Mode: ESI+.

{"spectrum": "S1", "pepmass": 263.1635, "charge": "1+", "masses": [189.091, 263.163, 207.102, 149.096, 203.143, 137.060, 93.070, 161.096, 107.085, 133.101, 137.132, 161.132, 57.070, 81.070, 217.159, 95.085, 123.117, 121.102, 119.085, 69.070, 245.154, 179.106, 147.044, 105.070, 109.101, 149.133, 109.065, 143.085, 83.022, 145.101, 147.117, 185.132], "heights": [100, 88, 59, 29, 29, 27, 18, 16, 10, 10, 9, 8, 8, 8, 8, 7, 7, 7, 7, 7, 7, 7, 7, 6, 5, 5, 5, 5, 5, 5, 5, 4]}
Assigned ions: 207.102 C12H15O3+, 189.091 C12H13O2+, 149.096 C10H13O+. Composition C16H23O3+; not identified further. (p = 1.00). tR 4.7 min.

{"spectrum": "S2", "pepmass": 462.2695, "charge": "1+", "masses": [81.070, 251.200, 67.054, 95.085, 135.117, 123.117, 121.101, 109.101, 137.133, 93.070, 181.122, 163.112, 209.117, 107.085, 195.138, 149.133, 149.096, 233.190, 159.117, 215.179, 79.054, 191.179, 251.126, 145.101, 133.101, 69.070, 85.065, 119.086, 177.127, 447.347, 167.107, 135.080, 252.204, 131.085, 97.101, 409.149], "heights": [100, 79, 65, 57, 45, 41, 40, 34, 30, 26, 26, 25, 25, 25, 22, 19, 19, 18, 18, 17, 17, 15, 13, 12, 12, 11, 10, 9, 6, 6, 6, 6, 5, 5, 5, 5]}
Assigned ions: 251.200 C16H27O2+, 81.070 C6H9+. Ion C22H40NO9+, likely [M+NH4]+ of C22H36O9; structure open. (p = 0.93). tR 4.8 min.

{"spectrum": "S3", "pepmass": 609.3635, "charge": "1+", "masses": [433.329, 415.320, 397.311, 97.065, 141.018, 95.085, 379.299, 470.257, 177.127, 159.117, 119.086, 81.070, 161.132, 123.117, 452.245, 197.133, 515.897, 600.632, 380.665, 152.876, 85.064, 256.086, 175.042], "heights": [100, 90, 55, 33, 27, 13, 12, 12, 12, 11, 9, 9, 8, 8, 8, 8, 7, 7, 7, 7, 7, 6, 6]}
Fragments: 433.329 C27H45O4+, 415.320 C27H43O3+, 397.311 C27H41O2+, 97.065 C6H9O+. Composition C33H53O10+; not identified further. Class: Steroids and steroid derivatives. (p = 0.90). tR 4.8 min.

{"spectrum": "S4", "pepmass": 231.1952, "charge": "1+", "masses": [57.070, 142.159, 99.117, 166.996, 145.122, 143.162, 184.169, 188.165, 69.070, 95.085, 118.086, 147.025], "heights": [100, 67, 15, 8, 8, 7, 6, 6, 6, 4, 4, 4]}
Peaks explained: 145.122 C8H17O2+, 99.117 C7H15+, 57.070 C4H9+. Ion C13H27O3+, likely [M+H]+ of C13H26O3; structure open. (p = 0.99). tR 4.8 min.

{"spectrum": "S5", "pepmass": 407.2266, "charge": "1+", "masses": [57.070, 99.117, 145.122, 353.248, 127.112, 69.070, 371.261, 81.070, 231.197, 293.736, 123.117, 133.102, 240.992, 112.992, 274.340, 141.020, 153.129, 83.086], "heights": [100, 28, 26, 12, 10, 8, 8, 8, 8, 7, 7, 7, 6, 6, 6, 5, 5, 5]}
Fragment formulas: 145.122 C8H17O2+, 127.112 C8H15O+, 99.117 C7H15+, 81.070 C6H9+, 69.070 C5H9+, 57.070 C4H9+. Ion C19H35O9+, likely [M+H]+ of C19H34O9; structure open. (p = 0.91). tR 4.8 min.
Possible structures for C19H34O9 [M+H]+ (probability): CCCCC(CC)C(=O)OCC(C)(C)COC1OC(C(=O)O)C(O)C(O)C1O (in silico): 11%; none of these: 89%

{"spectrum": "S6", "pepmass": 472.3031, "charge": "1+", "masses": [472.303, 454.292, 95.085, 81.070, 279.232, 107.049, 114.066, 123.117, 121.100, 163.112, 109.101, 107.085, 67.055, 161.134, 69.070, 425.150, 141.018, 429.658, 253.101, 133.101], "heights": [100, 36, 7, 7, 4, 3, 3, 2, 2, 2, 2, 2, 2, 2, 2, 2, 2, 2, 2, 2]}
Main product ions: 454.292 C26H41NNaO4+, 279.232 C18H31O2+, 95.085 C7H11+, 81.070 C6H9+. Ion C26H43NNaO5+, likely [M+Na]+ of C26H43NO5; structure open. (p = 0.92). tR 4.8 min.

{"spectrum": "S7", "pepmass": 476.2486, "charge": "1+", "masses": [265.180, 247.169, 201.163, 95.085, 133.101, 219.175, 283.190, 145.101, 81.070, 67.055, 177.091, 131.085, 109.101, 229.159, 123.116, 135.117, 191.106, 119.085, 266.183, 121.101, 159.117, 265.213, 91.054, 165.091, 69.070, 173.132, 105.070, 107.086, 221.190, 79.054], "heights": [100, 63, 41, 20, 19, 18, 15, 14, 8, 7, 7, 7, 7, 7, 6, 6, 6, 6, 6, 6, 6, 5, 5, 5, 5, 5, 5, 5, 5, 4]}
Fragments: 265.180 C16H25O3+, 247.169 C16H23O2+, 219.175 C15H23O+, 201.163 C15H21+, 133.101 C10H13+, 95.085 C7H11+. Ion C22H38NO10+, likely [M+NH4]+ of C22H34O10; structure open. (p = 0.97). tR 4.8 min.

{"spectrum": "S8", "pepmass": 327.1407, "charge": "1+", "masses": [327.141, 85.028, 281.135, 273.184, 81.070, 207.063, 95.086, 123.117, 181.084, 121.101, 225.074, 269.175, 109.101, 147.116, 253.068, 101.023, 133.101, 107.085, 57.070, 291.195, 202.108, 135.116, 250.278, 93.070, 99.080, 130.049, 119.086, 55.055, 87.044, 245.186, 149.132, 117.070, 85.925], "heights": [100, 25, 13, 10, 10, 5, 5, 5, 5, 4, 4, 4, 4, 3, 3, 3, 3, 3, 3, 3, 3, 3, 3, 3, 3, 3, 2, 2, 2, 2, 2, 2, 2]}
Assigned ions: 281.135 C13H22NaO5+, 85.028 C4H5O2+, 81.070 C6H9+. Ion C14H24NaO7+, likely [M+Na]+ of C14H24O7; structure open. Class: Carboxylic acids and derivatives. (p = 0.94). tR 4.8 min.
Possible structures for C14H24O7 [M+Na]+ (probability): 1,3-Dibutyl citrate, CCCCOC(=O)CC(O)(CC(=O)OCCCC)C(=O)O: 14%; CC(C)COC(=O)CC(O)(CC(=O)OCC(C)C)C(=O)O: 4%; none of these: 82%

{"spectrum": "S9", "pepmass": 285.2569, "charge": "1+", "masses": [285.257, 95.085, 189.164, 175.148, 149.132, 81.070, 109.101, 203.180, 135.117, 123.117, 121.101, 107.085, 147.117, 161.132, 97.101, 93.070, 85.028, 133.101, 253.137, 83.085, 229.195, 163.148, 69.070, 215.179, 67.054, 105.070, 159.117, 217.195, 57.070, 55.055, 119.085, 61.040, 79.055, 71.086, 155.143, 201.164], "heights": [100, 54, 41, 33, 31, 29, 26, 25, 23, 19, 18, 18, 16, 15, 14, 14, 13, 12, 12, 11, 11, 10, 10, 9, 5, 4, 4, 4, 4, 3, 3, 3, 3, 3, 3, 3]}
Fragment formulas: 189.164 C14H21+, 95.085 C7H11+. Composition C21H33+; not identified further. (p = 1.00). tR 4.8 min.
Possible structures (probability): pregnanediol, CC(O)C1CCC2C3CCC4CC(O)CCC4(C)C3CCC12C as [M+H-2H2O]+: 30%; C=C1CCC(=CC=C2CCCC3(C)C(C)CCC23)CC1C as [M+H]+: 6%; bolasterone m, CC1CC2CC(O)CCC2(C)C2CCC3(C)C(CCC3(C)O)C12 as [M+H-2H2O]+: 3%; none of these: 61%

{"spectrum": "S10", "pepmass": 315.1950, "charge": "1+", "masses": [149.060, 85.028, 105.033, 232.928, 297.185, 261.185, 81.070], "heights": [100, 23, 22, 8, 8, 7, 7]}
Main product ions: 149.060 C9H9O2+, 105.033 C7H5O+, 85.028 C4H5O2+. Composition C20H27O3+; not identified further. (p = 1.00). tR 4.9 min.

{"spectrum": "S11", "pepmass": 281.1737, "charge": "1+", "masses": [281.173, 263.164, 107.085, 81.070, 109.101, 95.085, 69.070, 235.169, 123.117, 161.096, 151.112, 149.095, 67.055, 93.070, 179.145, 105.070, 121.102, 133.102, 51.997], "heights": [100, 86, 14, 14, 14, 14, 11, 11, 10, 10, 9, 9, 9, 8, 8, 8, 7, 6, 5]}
Fragments: 263.164 C16H23O3+, 109.101 C8H13+, 107.085 C8H11+, 81.070 C6H9+. Composition C16H25O4+; not identified further. Class: Prenol lipids. (p = 1.00). tR 4.9 min.
Possible structures for C16H24O4 [M+H]+ (probability): CC1CCCC=CC2CC(O)CC2C(O)C=CC(=O)O1: 41%; 2,5-dihydroxy-3,6-dipentylcyclohexa-2,5-diene-1,4-dione, CCCCCC1=C(O)C(=O)C(CCCCC)=C(O)C1=O: 4%; none of these: 55%

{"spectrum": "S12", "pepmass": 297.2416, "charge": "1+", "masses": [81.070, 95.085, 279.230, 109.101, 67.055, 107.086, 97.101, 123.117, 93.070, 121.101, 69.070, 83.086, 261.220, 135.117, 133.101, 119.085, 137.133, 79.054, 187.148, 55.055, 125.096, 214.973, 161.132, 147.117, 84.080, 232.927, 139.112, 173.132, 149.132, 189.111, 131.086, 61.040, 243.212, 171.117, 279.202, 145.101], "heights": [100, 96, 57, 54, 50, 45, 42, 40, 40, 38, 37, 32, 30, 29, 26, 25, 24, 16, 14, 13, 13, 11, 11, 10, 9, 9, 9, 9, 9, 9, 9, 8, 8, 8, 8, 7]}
Main product ions: 95.085 C7H11+, 81.070 C6H9+. Composition C18H33O3+; not identified further. (p = 1.00). tR 4.9 min.

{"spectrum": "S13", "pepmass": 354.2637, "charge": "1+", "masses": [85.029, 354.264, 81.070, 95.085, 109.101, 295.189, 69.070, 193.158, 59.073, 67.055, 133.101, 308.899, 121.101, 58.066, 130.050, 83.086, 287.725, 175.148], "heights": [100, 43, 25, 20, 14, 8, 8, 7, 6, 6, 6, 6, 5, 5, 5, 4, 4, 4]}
Fragments: 109.101 C8H13+, 95.085 C7H11+, 85.029 C4H5O2+, 81.070 C6H9+. Composition C20H36NO4+; not identified further. Class: Fatty Acyls. (p = 1.00). tR 5.0 min.

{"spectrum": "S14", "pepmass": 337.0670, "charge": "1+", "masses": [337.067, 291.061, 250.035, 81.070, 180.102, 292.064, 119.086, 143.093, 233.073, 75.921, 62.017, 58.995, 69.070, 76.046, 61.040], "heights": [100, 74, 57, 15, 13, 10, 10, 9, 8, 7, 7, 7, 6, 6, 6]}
Formula only (level 4): C15H16N2O3S2, [M+H]+. tR 5.0 min.

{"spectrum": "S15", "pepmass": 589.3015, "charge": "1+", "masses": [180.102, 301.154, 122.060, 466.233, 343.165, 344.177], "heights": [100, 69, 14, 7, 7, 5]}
Assigned ions: 301.154 C17H21N2O3+, 180.102 C10H14NO2+. Ion C33H41N4O6+, likely [M+H]+ of C33H40N4O6; structure open. (p = 0.96). tR 5.1 min.
Possible structures for C33H40N4O6 [M+H]+ (probability): C=CC1=C(C)C(Cc2[nH]c(Cc3[nH]c(CC4NC(=O)C(C)=C4C=C)c(C)c3CCC(=O)O)c(CCC(=O)O)c2C)NC1=O: 23%; CCC1=C(C)C(=O)NC1=Cc1[nH]c(Cc2[nH]c(C=C3NC(=O)C(C)=C3CC)c(C)c2CCC(=O)O)c(CCC(=O)O)c1C: 3%; C=CC1=C(C)C(Cc2[nH]c(Cc3[nH]c(CC4NC(=O)C(C=C)=C4C)c(C)c3CCC(=O)O)c(CCC(=O)O)c2C)NC1=O (in silico): 3%; none of these: 71%

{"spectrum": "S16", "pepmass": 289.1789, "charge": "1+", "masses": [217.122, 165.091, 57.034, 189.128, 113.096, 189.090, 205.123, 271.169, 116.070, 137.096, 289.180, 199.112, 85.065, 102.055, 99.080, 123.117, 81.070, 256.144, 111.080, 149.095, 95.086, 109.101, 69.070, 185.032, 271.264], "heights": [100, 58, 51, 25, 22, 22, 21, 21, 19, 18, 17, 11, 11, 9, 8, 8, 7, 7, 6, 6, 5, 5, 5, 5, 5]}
Fragment formulas: 217.122 C14H17O2+, 189.128 C13H17O+, 165.091 C10H13O2+, 57.034 C3H5O+. Best ion formula, uncertain: C18H25O3+. (p = 0.83). tR 5.1 min.

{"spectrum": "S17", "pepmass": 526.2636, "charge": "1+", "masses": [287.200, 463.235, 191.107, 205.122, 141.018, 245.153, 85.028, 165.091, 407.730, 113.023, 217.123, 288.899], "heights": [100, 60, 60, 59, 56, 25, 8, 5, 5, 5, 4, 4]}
Fragment formulas: 287.200 C19H27O2+, 205.122 C13H17O2+, 191.107 C12H15O2+. Ion C26H40NO10+, likely [M+NH4]+ of C26H36O10; structure open. (p = 0.93). tR 5.2 min.

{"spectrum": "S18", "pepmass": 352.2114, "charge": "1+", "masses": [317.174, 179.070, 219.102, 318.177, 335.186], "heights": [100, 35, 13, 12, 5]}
Fragments: 335.186 C19H27O5+, 317.174 C19H25O4+, 219.102 C13H15O3+, 179.070 C10H11O3+. Composition C19H30NO5+; not identified further. (p = 1.00). tR 5.3 min.

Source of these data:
Sample origin: Homo sapiens
Instrument: Q Exactive
Sample: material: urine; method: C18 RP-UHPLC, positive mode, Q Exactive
Dataset: IIN - Seed Urine Data
Tags: Urine, Diabetes, Human
MassIVE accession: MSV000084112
